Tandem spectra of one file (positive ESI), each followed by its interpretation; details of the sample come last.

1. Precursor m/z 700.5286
311.2580(100) (C19H35O3+)
390.2764(27) (C20H41NO4P+)
337.2737(18) (C21H37O3+)
339.2892(12) (C21H39O3+)
81.0698(7) (C6H9+)
95.0855(5) (C7H11+)
109.1013(5) (C8H13+)
121.1013(4) (C9H13+)
364.2634(4)
83.0855(3)
97.1015(2)
292.2994(2)
559.5098(2)
362.2462(2)
69.0700(2)
135.1171(2)
237.2217(2)
219.2107(2)
67.0545(2)
123.1174(1)
397.2593(1)
107.0859(1)
ID: Ion C39H75NO7P+, likely [M+H]+ of C39H74NO7P; structure open. Estimated probability 0.98.

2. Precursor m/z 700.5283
311.2582(100) (C19H35O3+)
390.2761(24) (C20H41NO4P+)
95.0860(4) (C7H11+)
81.0699(3)
292.3004(3)
237.2212(3)
97.1016(2)
305.2832(2)
559.5008(2)
121.1013(2)
93.0702(2)
83.0857(2)
339.2870(2)
135.1174(2)
631.7429(2)
554.6951(1)
324.3883(1)
69.0701(1)
219.2135(1)
258.7217(1)
243.9618(1)
67.0545(1)
ID: The ion is C39H75NO7P+. Estimated probability 1.00.

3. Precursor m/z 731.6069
184.0735(100) (C5H15NO4P+)
590.5233(5)
185.0775(2)
86.0965(2)
ID: The ion is C41H84N2O6P+. Class: Sphingolipids. Estimated probability 1.00.

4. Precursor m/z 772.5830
184.0735(100) (C5H15NO4P+)
185.0768(3)
772.5917(3) (precursor)
86.0966(2)
186.0784(1)
ID: Ion C43H83NO8P+, likely [M+H]+ of C43H82NO8P; structure open. Estimated probability 0.99.

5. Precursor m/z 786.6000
184.0735(100) (C5H15NO4P+)
786.6006(3) (precursor)
86.0965(2)
ID: The ion is C44H85NO8P+. Estimated probability 1.00.

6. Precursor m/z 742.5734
184.0734(100) (C5H15NO4P+)
601.5188(23) (C39H69O4+ (C3H12NO3P lost))
339.2891(7) (C21H39O3+)
742.5710(4) (precursor)
95.0857(2)
86.0965(1)
109.1012(1)
ID: Lipid: PC O-34:3 (C42H80NO7P, [M+H]+). Sum composition; the individual chains are not resolved.

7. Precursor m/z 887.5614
283.0191(100) (C6H13NaO9P+)
605.5515(16) (C39H73O4+)
887.5519(6)
627.5368(3)
579.3202(2)
372.2332(2)
402.3759(2)
645.6570(2)
248.8505(2)
ID: Ion C45H85NaO13P+, likely [M+Na]+ of C45H85O13P; structure open. Estimated probability 0.99.

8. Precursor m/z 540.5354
540.5334(100) (precursor)
256.2644(15) (C16H34NO+)
311.2948(12) (C20H39O2+)
283.2633(5) (C18H35O2+)
284.2949(5) (C18H38NO+)
99.9806(3)
54.9436(2)
ID: The ion is C34H70NO3+. Estimated probability 0.99.

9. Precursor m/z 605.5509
605.5509(100) (precursor)
95.0857(19) (C7H11+)
83.0857(15) (C6H11+)
81.0700(14) (C6H9+)
57.0703(14) (C4H9+)
109.1013(13) (C8H13+)
71.0858(13) (C5H11+)
97.1014(12) (C7H13+)
85.1013(10) (C6H13+)
265.2523(10) (C18H33O+)
69.0702(9) (C5H9+)
121.1013(8) (C9H13+)
135.1169(8) (C10H15+)
67.0546(7) (C5H7+)
123.1169(7) (C9H15+)
111.1169(6) (C8H15+)
247.2414(4) (C18H31+)
267.2696(4) (C18H35O+)
137.1328(4) (C10H17+)
125.1328(4) (C9H17+)
149.1328(3) (C11H17+)
55.0546(3) (C4H7+)
ID: The ion is C39H73O4+. Class: Glycerolipids. Estimated probability 1.00.

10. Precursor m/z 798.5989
184.0734(100) (C5H15NO4P+)
162.9561(4)
86.0965(4)
739.4622(3)
ID: Ion formula probably C45H85NO8P+.

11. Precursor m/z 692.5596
184.0734(100) (C5H15NO4P+)
309.2784(3)
234.8278(2)
648.9811(1)
658.3156(1)
173.1148(1)
63.0110(1)
ID: ether phosphatidylcholine; PC O-30:0; C38H78NO7P; [M+H]+. Sum composition; the individual chains are not resolved.

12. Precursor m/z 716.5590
184.0733(100) (C5H15NO4P+)
575.5029(3)
161.1995(2)
229.7712(2)
ID: Ion C40H79NO7P+, likely [M+H]+ of C40H78NO7P; structure open. Estimated probability 0.93.

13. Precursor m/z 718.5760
184.0734(100) (C5H15NO4P+)
718.5751(3) (precursor)
86.0965(2)
ID: Ion C40H81NO7P+, likely [M+H]+ of C40H80NO7P; structure open. Estimated probability 0.97.

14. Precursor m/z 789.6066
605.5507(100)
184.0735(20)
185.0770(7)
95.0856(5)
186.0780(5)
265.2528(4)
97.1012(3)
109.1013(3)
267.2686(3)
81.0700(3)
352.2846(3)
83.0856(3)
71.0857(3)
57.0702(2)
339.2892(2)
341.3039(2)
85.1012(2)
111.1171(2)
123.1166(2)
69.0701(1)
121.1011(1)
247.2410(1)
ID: No confident match or formula.

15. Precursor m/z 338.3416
338.3417(100) (precursor)
321.3150(38) (C22H41O+ (NH3 lost))
303.3045(30) (C22H39+ (H2O + NH3 lost))
97.1012(23) (C7H13+)
83.0855(23) (C6H11+)
111.1168(16) (C8H15+)
135.1167(16) (C10H15+)
109.1010(14) (C8H13+)
57.0703(14) (C4H9+)
95.0856(13) (C7H11+)
69.0700(12) (C5H9+)
149.1320(12) (C11H17+ (C11H27NO lost))
71.0858(11) (C5H11+)
114.0916(10) (C6H12NO+)
81.0699(9) (C6H9+)
121.1011(8) (C9H13+)
123.1168(8) (C9H15+)
128.1069(8) (C7H14NO+)
100.0758(8) (C5H10NO+)
163.1477(7) (C12H19+ (C10H25NO lost))
111.0807(6) (C7H11O+)
177.1640(6) (C13H21+ (C9H23NO lost))
ID: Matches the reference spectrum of FA 22:1 amide: C22H43NO, ion [M+H]+. The chain is known only by its carbons and double bonds.

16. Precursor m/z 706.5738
184.0734(100) (C5H15NO4P+)
565.5092(5)
564.5058(2)
706.5682(1) (precursor)
185.0768(1)
86.0964(1)
ID: Lipid: PC O-31:0 (C39H80NO7P, [M+H]+). Sum composition; the individual chains are not resolved.

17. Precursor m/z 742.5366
184.0733(100) (C5H15NO4P+)
601.5192(75) (C39H69O4+ (C2H8NO4P lost))
313.2738(16) (C19H37O3+)
341.3055(4) (C21H41O3+)
721.7036(4)
659.7960(3)
413.3492(3)
56.9497(3)
87.9139(3)
180.8261(3)
ID: Ion formula probably C41H77NO8P+. Estimated probability 0.82.

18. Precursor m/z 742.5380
184.0733(100) (C5H15NO4P+)
601.5187(55) (C39H69O4+ (C2H8NO4P lost))
339.2891(9) (C21H39O3+)
95.0856(4)
109.1013(3)
81.0697(3)
265.2531(2)
121.1012(2)
83.0853(2)
86.0963(2)
123.1167(2)
ID: The ion is C41H77NO8P+. Estimated probability 1.00.

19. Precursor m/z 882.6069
605.5499(100) (C39H73O4+)
873.4397(7)
555.5346(7) (C35H71O4+)
247.2865(7)
401.1434(6) (C18H25O10+)
96.9806(6)
314.9616(6)
72.8763(6)
86.0340(5)
ID: Lipid: PI 36:1 (C45H85O13P, [M+NH4]+).

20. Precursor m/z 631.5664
631.5660(100) (precursor)
95.0856(27) (C7H11+)
83.0856(18) (C6H11+)
109.1015(16) (C8H13+)
81.0699(16) (C6H9+)
97.1014(14) (C7H13+)
265.2529(12) (C18H33O+)
121.1009(12) (C9H13+)
69.0702(12) (C5H9+)
67.0543(11) (C5H7+)
135.1170(10) (C10H15+)
293.2851(10) (C20H37O+)
57.0703(8) (C4H9+)
149.1330(8) (C11H17+)
111.1168(7) (C8H15+)
71.0859(3) (C5H11+)
247.2409(3)
123.1170(3) (C9H15+)
85.1015(2) (C6H13+)
93.0698(2) (C7H9+)
171.9566(2)
113.0961(2) (C7H13O+)
ID: The ion is C41H75O4+. Class: Glycerolipids. Estimated probability 0.97.

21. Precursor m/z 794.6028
184.0735(100) (C5H15NO4P+)
609.5564(4)
86.0964(2)
357.9380(2)
237.8314(2)
142.0500(2)
384.7141(2)
151.0955(2)
56.0877(1)
ID: [M+H]+ of PC O-38:5, C46H84NO7P (rule-based lipid annotation).

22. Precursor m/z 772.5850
184.0735(100) (C5H15NO4P+)
772.5884(3) (precursor)
86.0965(2)
ID: Ion C43H83NO8P+, likely [M+H]+ of C43H82NO8P; structure open. Class: Glycerophospholipids. Estimated probability 0.96.

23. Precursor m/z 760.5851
184.0735(100) (C5H15NO4P+)
760.5859(3) (precursor)
86.0965(2)
ID: Ion C42H83NO8P+, likely [M+H]+ of C42H82NO8P; structure open. Estimated probability 0.95.

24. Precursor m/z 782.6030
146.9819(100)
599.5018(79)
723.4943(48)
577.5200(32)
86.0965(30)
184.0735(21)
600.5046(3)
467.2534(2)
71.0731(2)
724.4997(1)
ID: Not annotated.

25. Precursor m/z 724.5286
361.2738(100) (C23H37O3+)
364.2638(37) (C25H34NO+)
93.0702(10) (C7H9+)
133.1013(8) (C10H13+)
81.0701(8) (C6H9+)
95.0858(7) (C7H11+)
203.1795(7) (C15H23+)
119.0858(6) (C9H11+)
69.0700(6) (C5H9+)
79.0545(6) (C6H7+)
121.1009(5) (C9H13+)
539.4145(5)
683.4800(5)
201.1655(5)
434.7052(5)
145.1006(5) (C11H13+)
83.0857(5) (C6H11+)
294.1576(5)
59.0494(5) (C3H7O+)
109.1011(4) (C8H13+)
466.2222(4)
328.0411(4)
ID: The ion is C41H75NO7P+. Estimated probability 1.00.

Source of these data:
Species: Homo sapiens
Instrument: Thermo Q Exactive Orbitrap
Preparation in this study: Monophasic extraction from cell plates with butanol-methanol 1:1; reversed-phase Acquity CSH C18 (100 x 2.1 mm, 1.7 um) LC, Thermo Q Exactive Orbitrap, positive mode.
This injection: genotype: wild type control; material: prostate cancer cells; extract: butanol-methanol 1:1; strain: 22Rv1; chromatography: Reversed phase; Acquity CSH C18 (100 x 2.1mm, 1.7um)
Dataset: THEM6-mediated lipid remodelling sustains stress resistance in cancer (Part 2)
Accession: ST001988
